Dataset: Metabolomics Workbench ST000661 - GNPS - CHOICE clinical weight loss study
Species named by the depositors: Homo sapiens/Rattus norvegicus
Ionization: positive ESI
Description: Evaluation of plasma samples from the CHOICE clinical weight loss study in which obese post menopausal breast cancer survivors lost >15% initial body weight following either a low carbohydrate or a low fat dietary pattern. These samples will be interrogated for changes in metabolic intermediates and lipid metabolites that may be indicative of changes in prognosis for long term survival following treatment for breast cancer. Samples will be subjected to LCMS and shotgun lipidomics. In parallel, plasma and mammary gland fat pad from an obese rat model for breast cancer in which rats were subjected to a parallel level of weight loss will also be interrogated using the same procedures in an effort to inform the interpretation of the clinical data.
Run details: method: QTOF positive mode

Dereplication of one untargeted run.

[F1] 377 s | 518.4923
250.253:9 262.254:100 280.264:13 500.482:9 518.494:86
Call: Composition C34H64NO2+; not identified further. Confidence 1.00.
Peak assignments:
  518.494 precursor
  500.482 C34H62NO+
  280.264 C18H34NO+
  262.254 C18H32N+
  250.253 C17H32N+

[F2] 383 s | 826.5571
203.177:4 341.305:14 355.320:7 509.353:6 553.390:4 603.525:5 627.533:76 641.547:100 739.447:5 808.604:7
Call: Level 3: PS 39:4 | C45H80NO10P | [M+H]+.
Peak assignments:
  627.533 C41H71O4+
  355.320 C22H43O3+
  341.305 C21H41O3+

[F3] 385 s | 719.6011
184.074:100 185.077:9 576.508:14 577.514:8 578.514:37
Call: SM 35:0;O2, C40H83N2O6P, [M+H]+; sphingomyelin by its class-specific fragments.
Peak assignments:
  184.074 C5H15NO4P+

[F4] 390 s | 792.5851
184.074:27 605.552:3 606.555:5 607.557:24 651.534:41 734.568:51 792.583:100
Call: Lipid: PC O-38:6 (C46H82NO7P, [M+H]+).
Peak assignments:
  792.583 precursor
  605.552 C39H73O4+
  184.074 C5H15NO4P+

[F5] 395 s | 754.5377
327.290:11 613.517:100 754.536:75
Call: Composition C42H77NO8P+; not identified further. Likely class: Glycerophospholipids. Confidence 1.00.
Peak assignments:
  754.536 precursor
  613.517 C40H69O4+
  327.290 C20H39O3+

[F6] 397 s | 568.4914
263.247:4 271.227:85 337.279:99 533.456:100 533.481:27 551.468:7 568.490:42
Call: Composition C34H66NO5+; not identified further. Confidence 0.98.
Peak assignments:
  568.490 precursor
  551.468 C34H63O5+
  533.481 C34H63NO3+•
  533.456 C34H61O4+
  271.227 C16H31O3+

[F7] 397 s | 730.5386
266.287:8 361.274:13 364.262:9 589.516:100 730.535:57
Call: Fragments are those of a phosphatidylethanolamine. Mass fits PE 35:2, C40H76NO8P, as [M+H]+.
Peak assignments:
  730.535 precursor
  364.262 C18H39NO4P+
  361.274 C23H37O3+

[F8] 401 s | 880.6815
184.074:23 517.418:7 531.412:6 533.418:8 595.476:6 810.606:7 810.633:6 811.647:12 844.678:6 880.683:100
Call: Level 4: C51H95NO8P+.
Peak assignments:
  880.683 precursor
  810.633 C51H87O5P+•
  810.606 C46H85NO8P+
  595.476 C35H66NO4P+•
  184.074 C5H15NO4P+

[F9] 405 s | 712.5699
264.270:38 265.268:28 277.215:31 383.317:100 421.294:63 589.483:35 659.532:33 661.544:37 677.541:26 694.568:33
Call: Fragments are those of a hexosylceramide. Mass fits HexCer 18:1;O2/17:1, C41H77NO8, as [M+H]+.
Peak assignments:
  383.317 C23H43O4+
  277.215 C18H29O2+
  264.270 C18H34N+

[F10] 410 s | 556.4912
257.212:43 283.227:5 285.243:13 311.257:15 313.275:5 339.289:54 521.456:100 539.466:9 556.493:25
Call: Fragments are those of a diacylglycerol. Mass fits DG 12:0_18:1, C33H62O5, as [M+NH4]+.
Peak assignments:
  556.493 precursor
  539.466 C33H63O5+
  521.456 C33H61O4+
  339.289 C21H39O3+
  313.275 C19H37O3+
  311.257 C19H35O3+
  285.243 C17H33O3+
  283.227 C17H31O3+
  257.212 C15H29O3+

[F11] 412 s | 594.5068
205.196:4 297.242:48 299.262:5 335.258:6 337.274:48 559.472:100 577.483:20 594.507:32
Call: Lipid: DG 15:1_18:2 (C36H64O5, [M+NH4]+).
Peak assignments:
  594.507 precursor
  577.483 C36H65O5+
  559.472 C36H63O4+
  337.274 C21H37O3+
  335.258 C21H35O3+
  297.242 C18H33O3+
  205.196 C15H25+

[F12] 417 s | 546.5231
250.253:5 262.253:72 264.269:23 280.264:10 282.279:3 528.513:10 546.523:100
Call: Composition C36H68NO2+; not identified further. Likely class: Fatty Acyls. Confidence 1.00.
Peak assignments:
  546.523 precursor
  528.513 C36H66NO+
  282.279 C18H36NO+
  280.264 C18H34NO+
  264.269 C18H34N+
  262.253 C18H32N+
  250.253 C17H32N+

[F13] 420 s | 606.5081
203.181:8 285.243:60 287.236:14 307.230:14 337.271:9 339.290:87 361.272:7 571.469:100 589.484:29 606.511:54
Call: Lipid: DG 34:4 (C37H64O5, [M+NH4]+).
Peak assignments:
  606.511 precursor
  589.484 C37H65O5+
  339.290 C21H39O3+
  307.230 C22H29N+•
  287.236 C20H31O+
  285.243 C17H33O3+

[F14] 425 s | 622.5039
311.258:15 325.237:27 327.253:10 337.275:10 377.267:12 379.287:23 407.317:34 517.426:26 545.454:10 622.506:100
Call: Level 3: TG 34:3 | C37H64O6 | [M+NH4]+.
Peak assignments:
  622.506 precursor
  545.454 C35H61O4+
  517.426 C33H57O4+
  407.317 C25H43O4+
  337.275 C21H37O3+
  327.253 C19H35O4+
  325.237 C19H33O4+
  311.258 C19H35O3+

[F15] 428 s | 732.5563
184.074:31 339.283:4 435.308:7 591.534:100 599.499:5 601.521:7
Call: Composition C40H79NO8P+; not identified further. Confidence 0.99.
Peak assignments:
  601.521 C39H69O4+
  591.534 C38H71O4+
  184.074 C5H15NO4P+

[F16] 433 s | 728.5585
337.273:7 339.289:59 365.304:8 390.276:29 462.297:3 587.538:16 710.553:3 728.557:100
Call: Likely formula C41H78NO7P ([M+H]+, ion C41H79NO7P+). Confidence 0.97.
Peak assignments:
  728.557 precursor
  710.553 C41H77NO6P+
  587.538 C39H71O3+
  462.297 C23H45NO6P+
  390.276 C20H41NO4P+
  365.304 C23H41O3+
  339.289 C21H39O3+
  337.273 C21H37O3+

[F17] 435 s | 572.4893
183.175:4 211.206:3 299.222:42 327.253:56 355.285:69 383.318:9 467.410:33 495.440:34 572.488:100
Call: Likely formula C33H62O6 ([M+NH4]+, ion C33H66NO6+). Confidence 0.99.
Peak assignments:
  572.488 precursor
  495.440 C31H59O4+
  467.410 C29H55O4+
  383.318 C23H43O4+
  355.285 C21H39O4+
  327.253 C19H35O4+
  299.222 C17H31O4+
  211.206 C14H27O+
  183.175 C12H23O+

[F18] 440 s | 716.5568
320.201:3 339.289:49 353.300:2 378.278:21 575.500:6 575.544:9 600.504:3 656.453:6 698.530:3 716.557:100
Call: Likely formula C40H78NO7P ([M+H]+, ion C40H79NO7P+). Confidence 0.95.
Peak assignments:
  716.557 precursor
  339.289 C21H39O3+

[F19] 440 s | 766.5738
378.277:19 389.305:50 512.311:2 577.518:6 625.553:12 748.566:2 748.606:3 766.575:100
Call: Composition C44H81NO7P+; not identified further. Confidence 0.99.
Peak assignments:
  766.575 precursor
  748.566 C44H79NO6P+
  625.553 C42H73O3+
  577.518 C37H69O4+
  389.305 C25H41O3+
  378.277 C19H41NO4P+

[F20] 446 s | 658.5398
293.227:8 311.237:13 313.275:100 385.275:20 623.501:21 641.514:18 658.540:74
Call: DG 16:0_22:6, C41H68O5, [M+NH4]+; diacylglycerol by its class-specific fragments. Double-bond positions are not determined.
Peak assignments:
  658.540 precursor
  641.514 C41H69O5+
  623.501 C41H67O4+
  385.275 C25H37O3+
  313.275 C19H37O3+
  311.237 C22H31O+
  293.227 C22H29+

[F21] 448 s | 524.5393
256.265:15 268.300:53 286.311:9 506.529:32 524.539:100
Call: Likely formula C34H69NO2 ([M+H]+, ion C34H70NO2+). Confidence 0.99.
Possible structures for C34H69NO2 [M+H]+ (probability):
  N-[(2S,3R)-3-hydroxyoctadecan-2-yl]hexadecanamide, CCCCCCCCCCCCCCCC(=O)NC(C)C(O)CCCCCCCCCCCCCCC, p=0.30
  other, p=0.70
Peak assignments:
  524.539 precursor
  506.529 C34H68NO+
  286.311 C18H40NO+
  268.300 C18H38N+

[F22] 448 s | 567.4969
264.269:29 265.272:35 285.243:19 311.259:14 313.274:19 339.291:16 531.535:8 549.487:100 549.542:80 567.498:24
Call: Likely formula C35H66O5 ([M+H]+, ion C35H67O5+). Confidence 0.99.
Peak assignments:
  567.498 precursor
  549.487 C35H65O4+
  339.291 C21H39O3+
  313.274 C19H37O3+
  311.259 C19H35O3+
  285.243 C17H33O3+

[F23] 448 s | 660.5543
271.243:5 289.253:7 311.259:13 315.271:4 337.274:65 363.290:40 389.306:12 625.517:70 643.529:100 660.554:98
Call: [M+NH4]+ of DG 18:2_20:3, C41H70O5 (rule-based lipid annotation).
Peak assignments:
  660.554 precursor
  643.529 C41H71O5+
  625.517 C41H69O4+
  389.306 C25H41O3+
  363.290 C23H39O3+
  337.274 C21H37O3+
  311.259 C19H35O3+
  289.253 C20H33O+
  271.243 C20H31+

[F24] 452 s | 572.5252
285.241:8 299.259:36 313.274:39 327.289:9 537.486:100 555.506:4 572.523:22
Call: Level 3: DG 15:0_16:0 | C34H66O5 | [M+NH4]+.
Peak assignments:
  572.523 precursor
  537.486 C34H65O4+
  327.289 C20H39O3+
  313.274 C19H37O3+
  299.259 C18H35O3+
  285.241 C17H33O3+

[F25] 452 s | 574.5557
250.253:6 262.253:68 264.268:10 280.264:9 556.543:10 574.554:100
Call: Composition C38H72NO2+; not identified further. Confidence 1.00.
Peak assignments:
  574.554 precursor
  556.543 C38H70NO+
  280.264 C18H34NO+
  264.268 C18H34N+
  262.253 C18H32N+
  250.253 C17H32N+

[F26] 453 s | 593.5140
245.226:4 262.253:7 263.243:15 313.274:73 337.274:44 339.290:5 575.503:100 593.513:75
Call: Likely formula C37H68O5 ([M+H]+, ion C37H69O5+). Likely class: Glycerolipids. Confidence 0.98.
Peak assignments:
  593.513 precursor
  575.503 C37H67O4+
  339.290 C21H39O3+
  337.274 C21H37O3+
  313.274 C19H37O3+
  245.226 C18H29+

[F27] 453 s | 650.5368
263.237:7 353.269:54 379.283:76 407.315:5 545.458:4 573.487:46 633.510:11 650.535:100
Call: Likely formula C39H68O6 ([M+NH4]+, ion C39H72NO6+). Confidence 0.93.
Peak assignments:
  633.510 C39H69O6+
  573.487 C37H65O4+
  545.458 C35H61O4+
  407.315 C25H43O4+
  379.283 C23H39O4+
  353.269 C21H37O4+
  263.237 C18H31O+

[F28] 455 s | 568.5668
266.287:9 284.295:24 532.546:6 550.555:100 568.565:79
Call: C36H73NO3, seen as [M+H]+: Cer 36:0;O2.
Peak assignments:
  568.565 precursor
  550.555 C36H72NO2+
  532.546 C36H70NO+
  284.295 C18H38NO+

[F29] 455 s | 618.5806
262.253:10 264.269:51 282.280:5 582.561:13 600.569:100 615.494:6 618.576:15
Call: Lipid: Cer 18:1;O2/22:2 (C40H75NO3, [M+H]+).
Peak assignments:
  618.576 precursor
  600.569 C40H74NO2+
  582.561 C40H72NO+
  282.280 C18H36NO+
  264.269 C18H34N+
  262.253 C18H32N+

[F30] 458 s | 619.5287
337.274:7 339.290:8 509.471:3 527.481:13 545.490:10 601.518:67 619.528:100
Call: Composition C39H71O5+; not identified further. Likely class: Glycerolipids. Confidence 1.00.
Peak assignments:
  619.528 precursor
  601.518 C39H69O4+
  527.481 C36H63O2+
  509.471 C36H61O+
  339.290 C21H39O3+
  337.274 C21H37O3+

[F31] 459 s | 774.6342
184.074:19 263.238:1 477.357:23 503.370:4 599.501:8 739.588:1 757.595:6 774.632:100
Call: ether phosphatidylcholine; PC O-36:1; C44H88NO7P; [M+H]+.
Peak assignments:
  774.632 precursor
  263.238 C18H31O+
  184.074 C5H15NO4P+

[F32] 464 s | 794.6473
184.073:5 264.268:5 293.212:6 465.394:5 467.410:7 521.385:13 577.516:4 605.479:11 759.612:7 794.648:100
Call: Head-group and chain ions give hexosylceramide: HexCer 18:1;O2/23:2, C47H87NO8, [M+H]+.
Peak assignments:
  794.648 precursor
  759.612 C47H83O7+
  605.479 C37H65O6+
  521.385 C31H53O6+
  467.410 C29H55O4+
  465.394 C29H53O4+
  293.212 C18H29O3+
  264.268 C18H34N+

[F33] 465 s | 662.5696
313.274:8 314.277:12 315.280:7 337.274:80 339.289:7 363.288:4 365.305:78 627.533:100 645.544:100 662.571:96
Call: DG 18:2_20:2, C41H72O5, [M+NH4]+; diacylglycerol by its class-specific fragments.
Peak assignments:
  662.571 precursor
  645.544 C41H73O5+
  627.533 C41H71O4+
  365.305 C23H41O3+
  363.288 C23H39O3+
  339.289 C21H39O3+
  337.274 C21H37O3+
  313.274 C19H37O3+

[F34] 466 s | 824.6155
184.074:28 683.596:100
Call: Composition C47H87NO8P+; not identified further. Confidence 1.00.
Peak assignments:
  683.596 C45H79O4+
  184.074 C5H15NO4P+

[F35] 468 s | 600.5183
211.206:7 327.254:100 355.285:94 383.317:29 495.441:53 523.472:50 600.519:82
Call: Lipid: TG 32:0 (C35H66O6, [M+NH4]+). Sum composition; the individual chains are not resolved.
Peak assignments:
  600.519 precursor
  523.472 C33H63O4+
  495.441 C31H59O4+
  383.317 C23H43O4+
  355.285 C21H39O4+
  327.254 C19H35O4+
  211.206 C14H27O+

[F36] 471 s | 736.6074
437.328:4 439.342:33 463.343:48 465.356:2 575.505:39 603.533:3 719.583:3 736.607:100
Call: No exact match. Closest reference: TG 40:2 ([M+NH4]+ 708.6137), shifted by +27.9949 (+CO). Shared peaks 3, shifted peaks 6. Formula C44H78O7, [M+NH4]+. The link is tentative.
Peak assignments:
  736.607 precursor
  575.505 C37H67O4+
  463.343 C28H47O5+
  439.342 C26H47O5+
  437.328 C26H45O5+

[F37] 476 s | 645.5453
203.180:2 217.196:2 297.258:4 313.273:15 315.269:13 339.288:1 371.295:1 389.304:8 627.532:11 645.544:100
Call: Likely formula C41H72O5 ([M+H]+, ion C41H73O5+). Confidence 0.94.
Peak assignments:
  645.544 precursor
  389.304 C25H41O3+
  371.295 C25H39O2+
  339.288 C21H39O3+
  315.269 C22H35O+
  313.273 C19H37O3+
  297.258 C22H33+
  217.196 C16H25+
  203.180 C15H23+

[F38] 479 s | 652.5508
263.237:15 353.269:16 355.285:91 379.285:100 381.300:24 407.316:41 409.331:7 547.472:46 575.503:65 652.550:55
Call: triacylglycerol; TG 36:2; C39H70O6; [M+NH4]+.
Peak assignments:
  652.550 precursor
  575.503 C37H67O4+
  547.472 C35H63O4+
  409.331 C25H45O4+
  407.316 C25H43O4+
  381.300 C23H41O4+
  379.285 C23H39O4+
  355.285 C21H39O4+
  353.269 C21H37O4+
  263.237 C18H31O+
